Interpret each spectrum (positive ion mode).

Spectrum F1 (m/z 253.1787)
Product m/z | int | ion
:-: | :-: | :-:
81.070 | 117 | C6H9+
83.085 | 87 | C6H11+
95.085 | 211 | C7H11+
97.101 | 114 | C7H13+
98.984 | 687 | 
107.085 | 115 | C8H11+
109.101 | 115 | C8H13+
111.080 | 184 | C7H11O+
119.085 | 158 | C9H11+
121.101 | 104 | C9H13+
133.101 | 213 | C10H13+
137.096 | 143 | C9H13O+
139.075 | 276 | C8H11O2+
149.132 | 185 | C11H17+
153.091 | 290 | C9H13O2+
157.085 | 339 | C8H13O3+ (loss of C7H12)
165.091 | 124 | C10H13O2+ (loss of C5H12O)
175.148 | 102 | C13H19+ (loss of C2H6O3)
183.117 | 100 | C14H15+ (loss of CH10O3)
189.163 | 999 | C14H21+ (loss of CH2O2 + H2O)
193.122 | 247 | C12H17O2+ (loss of C3H8O)
197.133 | 86 | 
207.174 | 284 | C14H23O+ (loss of CH2O2)
211.111 | 74 | 
217.158 | 96 | C15H21O+ (loss of 2 H2O)
235.111 | 114 | 
235.168 | 633 | C15H23O2+ (loss of H2O)
253.179 | 308 | C15H25O3+ (precursor)
Interpretation: Ion C15H25O3+, likely [M+H]+ of C15H24O3; structure open. (p = 0.94). RT 17.7 min.

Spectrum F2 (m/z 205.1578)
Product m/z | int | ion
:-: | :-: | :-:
69.070 | 24 | C5H9+
71.060 | 64 | 
81.070 | 19 | C6H9+
87.044 | 32 | 
93.070 | 25 | C7H9+
95.085 | 34 | C7H11+
105.070 | 32 | C8H9+
107.085 | 32 | C8H11+ (loss of C6H10O)
119.085 | 18 | C9H11+ (loss of C5H10O)
121.101 | 46 | C9H13+ (loss of C5H8O)
131.085 | 30 | C10H11+ (loss of C4H10O)
133.101 | 23 | C10H13+ (loss of C4H8O)
135.080 | 29 | C9H11O+ (loss of C5H10)
135.116 | 18 | C10H15+ (loss of C4H6O)
145.101 | 87 | C11H13+ (loss of C3H8O)
147.117 | 41 | C11H15+ (loss of C3H6O)
149.023 | 21 | 
149.096 | 37 | C10H13O+ (loss of C4H8)
159.116 | 73 | C12H15+ (loss of C2H6O)
161.132 | 77 | C12H17+ (loss of C2H4O)
163.075 | 22 | 
163.111 | 39 | C11H15O+ (loss of C3H6)
163.148 | 26 | C12H19+ (loss of C2H2O)
177.127 | 19 | C12H17O+ (loss of C2H4)
177.163 | 19 | C13H21+ (loss of CO)
187.111 | 63 | 
187.148 | 180 | C14H19+ (loss of H2O)
205.158 | 999 | C14H21O+ (precursor)
Interpretation: Ion formula C14H21O+; adduct and structure open. (p = 1.00). RT 17.8 min.

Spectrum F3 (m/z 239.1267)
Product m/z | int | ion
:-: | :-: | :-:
57.070 | 226 | C4H9+
81.070 | 86 | C6H9+
83.085 | 92 | C6H11+
85.065 | 56 | C5H9O+
89.060 | 170 | C4H9O2+
90.977 | 58 | 
95.085 | 93 | C7H11+
119.085 | 66 | C9H11+
121.101 | 98 | C9H13+
123.044 | 72 | C7H7O2+
133.086 | 63 | C6H13O3+
133.101 | 77 | C10H13+
137.059 | 216 | C8H9O2+
137.096 | 55 | C9H13O+
147.116 | 58 | C11H15+ (loss of C2H4O4)
165.054 | 715 | C9H9O3+ (loss of C4H10O)
179.106 | 86 | C11H15O2+ (loss of C2H4O2)
183.065 | 76 | C9H11O4+ (loss of C4H8)
183.084 | 57 | 
183.116 | 68 | 
193.122 | 392 | C12H17O2+ (loss of CH2O2)
197.132 | 102 | 
203.106 | 51 | C13H15O2+ (loss of 2 H2O)
221.117 | 999 | C13H17O3+ (loss of H2O)
221.153 | 85 | 
225.042 | 143 | 
227.022 | 75 | 
239.127 | 258 | C13H19O4+ (precursor)
Interpretation: Ion formula C13H19O4+; adduct and structure open. (p = 0.97). RT 17.9 min.

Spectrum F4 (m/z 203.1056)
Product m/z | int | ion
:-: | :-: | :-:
70.064 | 16 | 
86.038 | 20 | 
87.901 | 17 | 
95.085 | 39 | C7H11+
101.059 | 23 | C5H9O2+
105.070 | 37 | C8H9+ (loss of C5H6O2)
107.085 | 40 | C8H11+ (loss of C5H4O2)
109.101 | 31 | 
119.085 | 73 | C9H11+ (loss of C4H4O2)
131.086 | 16 | 
133.064 | 23 | C9H9O+ (loss of C4H6O)
133.101 | 64 | C10H13+ (loss of C3H2O2)
143.085 | 18 | 
145.101 | 31 | C11H13+ (loss of C2H2O2)
147.080 | 24 | C10H11O+ (loss of C3H4O)
147.116 | 78 | C11H15+ (loss of C2O2)
157.101 | 57 | C12H13+ (loss of CH2O2)
159.117 | 41 | C12H15+ (loss of CO2)
161.096 | 456 | C11H13O+ (loss of C2H2O)
161.132 | 72 | 
171.062 | 60 | 
171.804 | 17 | 
175.111 | 105 | C12H15O+ (loss of CO)
175.148 | 31 | 
185.096 | 95 | C13H13O+ (loss of H2O)
185.132 | 76 | 
203.106 | 999 | C13H15O2+ (precursor)
Interpretation: Ion formula C13H15O2+; adduct and structure open. (p = 1.00). RT 17.9 min.

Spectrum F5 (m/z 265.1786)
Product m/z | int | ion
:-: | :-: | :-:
57.070 | 227 | C4H9+
69.070 | 51 | C5H9+
91.054 | 70 | C7H7+
95.085 | 27 | C7H11+
97.065 | 21 | C6H9O+
105.070 | 24 | C8H9+
109.101 | 27 | C8H13+
119.085 | 88 | C9H11+
121.101 | 25 | C9H13+
143.085 | 43 | C11H11+
149.095 | 26 | C10H13O+
153.054 | 29 | C8H9O3+
163.111 | 27 | C11H15O+
177.090 | 30 | C11H13O2+ (loss of C5H12O)
187.075 | 21 | 
187.148 | 28 | C14H19+ (loss of C2H6O3)
191.106 | 38 | C12H15O2+ (loss of C4H10O)
205.158 | 49 | C14H21O+ (loss of C2H4O2)
209.117 | 150 | C12H17O3+ (loss of C4H8)
219.116 | 21 | 
219.174 | 53 | C15H23O+ (loss of CH2O2)
229.101 | 31 | 
233.153 | 24 | C15H21O2+ (loss of CH4O)
237.126 | 21 | 
247.111 | 49 | 
247.168 | 84 | C16H23O2+ (loss of H2O)
248.064 | 35 | 
265.179 | 999 | C16H25O3+ (precursor)
Interpretation: Ion formula C16H25O3+; adduct and structure open. (p = 0.99). RT 18.0 min.

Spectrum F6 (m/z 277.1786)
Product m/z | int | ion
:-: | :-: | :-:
57.070 | 122 | C4H9+
137.059 | 26 | 
165.054 | 227 | C9H9O3+
175.111 | 22 | 
193.122 | 79 | C12H17O2+ (loss of C5H8O)
221.117 | 999 | C13H17O3+ (loss of C4H8)
277.178 | 535 | C17H25O3+ (precursor)
Interpretation: Ion formula C17H25O3+; adduct and structure open. (p = 1.00). RT 18.0 min.

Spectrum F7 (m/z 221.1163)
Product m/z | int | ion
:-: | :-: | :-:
57.070 | 92 | C4H9+
83.085 | 10 | 
85.028 | 8 | 
91.054 | 10 | 
95.085 | 7 | 
111.044 | 7 | 
111.080 | 15 | C7H11O+
119.085 | 8 | 
125.059 | 33 | C7H9O2+ (loss of C6H8O)
129.054 | 6 | 
133.101 | 25 | C10H13+ (loss of C3H4O3)
135.080 | 7 | 
137.059 | 165 | C8H9O2+ (loss of C5H8O)
143.085 | 19 | C11H11+ (loss of C2H6O3)
147.116 | 10 | 
151.075 | 9 | 
151.111 | 51 | C10H15O+ (loss of C3H2O2)
161.096 | 7 | 
161.132 | 9 | 
163.075 | 9 | 
165.054 | 281 | C9H9O3+ (loss of C4H8)
175.111 | 42 | C12H15O+ (loss of CH2O2)
175.148 | 12 | 
191.142 | 10 | 
193.122 | 258 | C12H17O2+ (loss of CO)
203.143 | 9 | 
203.179 | 7 | 
221.116 | 999 | C13H17O3+ (precursor)
Interpretation: Ion formula C13H17O3+; adduct and structure open. (p = 1.00). RT 18.0 min.

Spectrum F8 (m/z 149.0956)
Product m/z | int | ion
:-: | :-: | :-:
84.959 | 78 | 
91.054 | 80 | C7H7+ (loss of C3H6O)
93.070 | 91 | C7H9+ (loss of C3H4O)
107.049 | 69 | C7H7O+ (loss of C3H6)
107.085 | 27 | 
109.065 | 160 | C7H9O+ (loss of C3H4)
119.060 | 29 | 
121.064 | 964 | C8H9O+ (loss of C2H4)
121.101 | 49 | C9H13+ (loss of CO)
131.085 | 20 | 
149.096 | 999 | C10H13O+ (precursor)
Interpretation: Ion formula C10H13O+; adduct and structure open. (p = 1.00). RT 18.2 min.

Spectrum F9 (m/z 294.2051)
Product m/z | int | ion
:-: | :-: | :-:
57.070 | 218 | C4H9+
161.096 | 285 | C11H13O+
165.054 | 82 | C9H9O3+
175.111 | 77 | C12H15O+
179.106 | 23 | 
203.106 | 501 | 
221.117 | 999 | C13H17O3+ (loss of C4H11N)
Interpretation: Ion formula C17H28NO3+; adduct and structure open. Class: Benzene and substituted derivatives. (p = 1.00). RT 18.4 min.

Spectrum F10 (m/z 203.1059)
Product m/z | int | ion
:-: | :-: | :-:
55.018 | 31 | C3H3O+
133.101 | 12 | 
147.116 | 15 | 
161.096 | 572 | C11H13O+ (loss of C2H2O)
175.111 | 151 | C12H15O+ (loss of CO)
203.106 | 999 | C13H15O2+ (precursor)
Interpretation: Ion formula C13H15O2+; adduct and structure open. (p = 1.00). RT 18.4 min.

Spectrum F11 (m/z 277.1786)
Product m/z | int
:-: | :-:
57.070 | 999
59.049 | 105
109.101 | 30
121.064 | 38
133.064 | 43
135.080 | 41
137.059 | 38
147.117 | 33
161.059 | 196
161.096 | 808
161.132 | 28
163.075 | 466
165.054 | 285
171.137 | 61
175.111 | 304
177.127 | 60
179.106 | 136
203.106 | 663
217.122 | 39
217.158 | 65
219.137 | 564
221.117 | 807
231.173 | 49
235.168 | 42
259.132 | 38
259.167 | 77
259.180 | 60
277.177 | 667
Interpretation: No confident match or formula. RT 18.4 min.

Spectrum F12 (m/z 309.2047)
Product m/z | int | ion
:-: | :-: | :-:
55.018 | 24 | 
57.070 | 100 | C4H9+
59.049 | 34 | 
83.085 | 41 | C6H11+
85.028 | 950 | C4H5O2+
87.044 | 50 | C4H7O2+
115.039 | 941 | C5H7O3+
121.101 | 42 | C9H13+
133.101 | 40 | C10H13+
137.096 | 27 | 
161.096 | 98 | C11H13O+
165.054 | 82 | C9H9O3+
175.111 | 213 | C12H15O+
179.106 | 45 | C11H15O2+
193.122 | 142 | C12H17O2+
203.106 | 148 | 
208.156 | 43 | 
221.117 | 999 | C13H17O3+ (loss of C5H12O)
249.184 | 46 | C16H25O2+ (loss of C2H4O2)
253.142 | 225 | C14H21O4+ (loss of C4H8)
263.129 | 21 | 
277.178 | 26 | 
291.193 | 25 | 
309.203 | 110 | C18H29O4+ (precursor)
Interpretation: Ion formula C18H29O4+; adduct and structure open. (p = 0.97). RT 18.5 min.

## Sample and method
MS platform: Q Exactive HF
This injection: method: LC-HRMS Q Exactive HF, positive mode; extract: solid-phase extraction (HLB disk), acetonitrile/water 10:90; material: river surface water; setting: river, Luxembourg monitoring
Title: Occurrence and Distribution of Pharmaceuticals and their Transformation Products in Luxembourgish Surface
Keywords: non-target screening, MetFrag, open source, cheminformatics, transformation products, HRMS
